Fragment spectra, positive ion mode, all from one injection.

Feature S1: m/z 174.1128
74.024/1000 C2H4NO2+
81.070/125 C6H9+
84.081/169 C5H10N+
85.065/324 C5H9O+
86.097/147 C5H12N+
87.044/172 C4H7O2+
97.028/237 C5H5O2+
97.065/196 C6H9O+
101.096/380 C6H13O+
109.065/116 C7H9O+
114.055/126 C5H8NO2+
127.087/129
128.107/335 C7H14NO+
139.076/149 C8H11O2+
157.050/394
157.086/123 C8H13O3+
159.076/156
174.112/210 precursor
Annotation?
C8H16NO3+; most likely C8H15NO3 as [M+H]+. No structure assigned. RT 40 s.

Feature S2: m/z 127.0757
57.034/84 C3H5O+
71.049/70 C4H7O+
79.054/150 C6H7+
81.034/157 C5H5O+
81.070/610 C6H9+
82.065/120
83.049/69 C5H7O+
84.960/95
85.029/1000 C4H5O2+
85.065/113 C5H9O+
86.993/44
100.024/81
100.076/48
105.003/61
108.045/104
109.029/64
109.065/129 C7H9O+
127.076/372 precursor
Identity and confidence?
Composition C7H11O2+; not identified further. RT 40 s.

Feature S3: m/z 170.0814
70.065/228 C4H8N+
81.070/69 C6H9+
86.096/71 C5H12N+
96.081/125 C6H10N+
100.112/127
109.065/108 C7H9O+
109.076/74
111.044/81 C6H7O2+
111.081/75 C7H11O+
113.060/60 C6H9O2+
114.092/79 C6H12NO+
124.076/1000 C7H10NO+
125.079/93
129.102/242
142.087/241 C7H12NO2+
152.071/369 C8H10NO2+
153.091/75
170.081/913 precursor
Which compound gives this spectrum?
Composition C8H12NO3+; not identified further. RT 41 s.

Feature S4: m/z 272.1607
70.065/138 C4H8N+
72.081/127 C4H10N+
84.081/115 C5H10N+
110.060/35
116.071/777 C5H10NO2+
117.074/36
124.112/45 C8H14N+
129.102/279 C6H13N2O+
130.087/73 C6H12NO2+
153.066/518 C7H9N2O2+
157.097/35
171.077/1000 C7H11N2O3+
172.080/37
187.144/68 C9H19N2O2+
209.092/62 C10H13N2O3+
227.103/331 C10H15N2O4+
229.155/69 C11H21N2O3+
255.098/90
What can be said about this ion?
C12H22N3O4+; most likely C12H21N3O4 as [M+H]+. No structure assigned. Class: Carboxylic acids and derivatives. RT 42 s.
Possible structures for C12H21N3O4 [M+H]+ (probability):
Gly-Val-Pro, CC(C)C(NC(=O)CN)C(=O)N1CCCC1C(=O)O: 0.13
CCC(C)C(NC(N)=O)C(=O)N1CCCC1C(=O)O (in silico): 0.04
none of these: 0.83

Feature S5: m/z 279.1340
70.065/133 C4H8N+ pyrrolinium (proline/pyrrolidine immonium)
91.054/29 C7H7+ benzyl/tropylium
114.055/46 C5H8NO2+
116.071/1000 C5H10NO2+
117.074/56
119.049/45 C8H7O+
136.076/969 C8H10NO+ tyrosine immonium
137.079/85
147.044/33 C9H7O2+
262.108/34 C14H16NO4+
279.134/189 precursor
What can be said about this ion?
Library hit: tyrosyl-proline; C14H18N2O4; [M+H]+; NC(Cc1ccc(O)cc1)C(=O)N1CCCC1C(=O)O. Belongs to Organic acids and derivatives / Carboxylic acids and derivatives. RT 42 s.

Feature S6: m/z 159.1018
55.018/25
55.935/29
60.081/45
71.049/23
72.937/23
81.070/75 C6H9+
95.086/64 C7H11+
97.065/1000 C6H9O+
98.068/65
100.076/79
101.060/66 C5H9O2+
113.060/29
113.964/163
123.081/70 C8H11O+
128.951/40
131.975/39
141.091/433 C8H13O2+
142.095/43
Identity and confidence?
C8H15O3+; most likely C8H14O3 as [M+H]+. No structure assigned. RT 43 s.

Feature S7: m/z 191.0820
87.044/40 C4H7O2+
97.065/25 C6H9O+
109.065/30 C7H9O+
120.066/50
127.076/31
128.019/39
128.050/30 C9H6N+
130.123/45
133.065/25 C9H9O+
137.060/30 C8H9O2+
139.076/34
145.076/32 C9H9N2+
146.027/65
146.060/286 C9H8NO+
155.071/32
173.081/31
174.055/142 C10H8NO2+
191.082/1000 precursor
Identity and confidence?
Tentative composition C10H11N2O2+. RT 44 s.

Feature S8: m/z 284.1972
81.034/58 C5H5O+
81.045/166 C4H5N2+
84.081/56 C5H10N+
89.060/24
95.060/62 C5H7N2+
107.061/243 C6H7N2+
124.087/222 C6H10N3+
125.071/243 C6H9N2O+
142.098/316 C6H12N3O+
143.101/20
208.061/24
248.176/318 C14H22N3O+
249.179/35
250.071/25
266.140/28
266.186/1000 C14H24N3O2+
267.190/169
284.197/773 precursor
Annotation?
C14H26N3O3+; most likely C14H25N3O3 as [M+H]+. No structure assigned. RT 44 s.
Possible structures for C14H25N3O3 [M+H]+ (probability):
CCCCCC(O)CC(=O)NC(CO)Cc1cnc[nH]1 (in silico): 0.07
CCC(O)CCCCC(=O)NC(CO)Cc1cnc[nH]1 (in silico): 0.03
O=C(CCCCCCCO)NC(CO)Cc1cnc[nH]1 (in silico): 0.03
none of these: 0.87

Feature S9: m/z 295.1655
67.055/17 C5H7+
71.049/20 C4H7O+
84.081/318 C5H10N+
85.065/23 C5H9O+
85.084/18
86.097/41 C5H12N+
88.076/41 C4H10NO+
96.044/98 C5H6NO+
102.091/24 C5H12NO+
130.087/377 C6H12NO2+
131.090/26
138.128/35 C9H16N+
154.123/28 C9H16NO+
163.050/14
182.118/15
200.129/46 C10H18NO3+
225.123/47 C11H17N2O3+
295.165/1000 precursor
Annotation?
Composition C15H23N2O4+; not identified further. Class: Carboxylic acids and derivatives. RT 44 s.

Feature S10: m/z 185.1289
84.960/59
85.065/72 C5H9O+
86.097/48 C5H12N+
98.060/64 C5H8NO+
100.076/68 C5H10NO+
107.086/46 C8H11+
109.065/110 C7H9O+
125.096/38
125.108/271 C7H13N2+
126.092/1000 C7H12NO+
127.095/73
128.107/61 C7H14NO+
140.071/36
143.118/136 C7H15N2O+
145.134/63
149.096/35
167.107/50
185.129/211 precursor
Which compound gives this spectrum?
Composition C9H17N2O2+; not identified further. RT 44 s.

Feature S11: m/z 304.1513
84.045/105 C4H6NO+
84.081/469 C5H10N+
85.029/93 C4H5O2+
86.097/1000 C5H12N+
88.039/95 C3H6NO2+
101.071/196 C4H9N2O+
111.117/140 C8H15+
125.071/165 C6H9N2O+
127.051/893 C5H7N2O2+
128.071/92 C6H10NO2+
129.055/339 C6H9O3+
130.087/110 C6H12NO2+
132.102/612 C6H14NO2+
142.087/90 C7H12NO2+
145.061/236 C5H9N2O3+
158.045/92 C6H8NO4+
173.056/262 C6H9N2O4+
247.129/101 C10H19N2O5+
Identity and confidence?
C12H22N3O6+; most likely C12H21N3O6 as [M+H]+. No structure assigned. RT 45 s.
Possible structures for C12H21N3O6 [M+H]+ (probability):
Gly-Asp-Ile, CCC(C)C(NC(=O)C(CC(=O)O)NC(=O)CN)C(=O)O: 0.14
Gly-Asp-Leu, CC(C)CC(NC(=O)C(CC(=O)O)NC(=O)CN)C(=O)O: 0.07
Asp-Gly-Leu, CC(C)CC(NC(=O)CNC(=O)C(N)CC(=O)O)C(=O)O: 0.04
none of these: 0.75

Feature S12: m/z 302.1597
60.081/147 C3H10N+
72.081/245 C4H10N+
84.081/311 C5H10N+
85.029/639 C4H5O2+
86.097/550 C5H12N+
113.060/355 C6H9O2+
127.050/223
130.087/268 C6H12NO2+
132.066/307 C5H10NO3+
132.102/273 C6H14NO2+
183.113/206
185.165/360
197.081/200 C10H13O4+
225.076/131 C11H13O5+
243.087/140 C11H15O6+
285.087/146
285.145/387
302.160/1000 precursor
Identity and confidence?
Level 3: CAR 7:2;O2 | C14H23NO6 | [M+H]+. Only the carbons, unsaturation and extra oxygens of the chain are known. RT 45 s.

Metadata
Species: Homo sapiens
Instrument: Q Exactive
Study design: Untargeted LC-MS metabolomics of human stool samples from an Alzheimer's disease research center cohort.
Material: stool
Data set: U19 Stanford ADRC Samples
Accession: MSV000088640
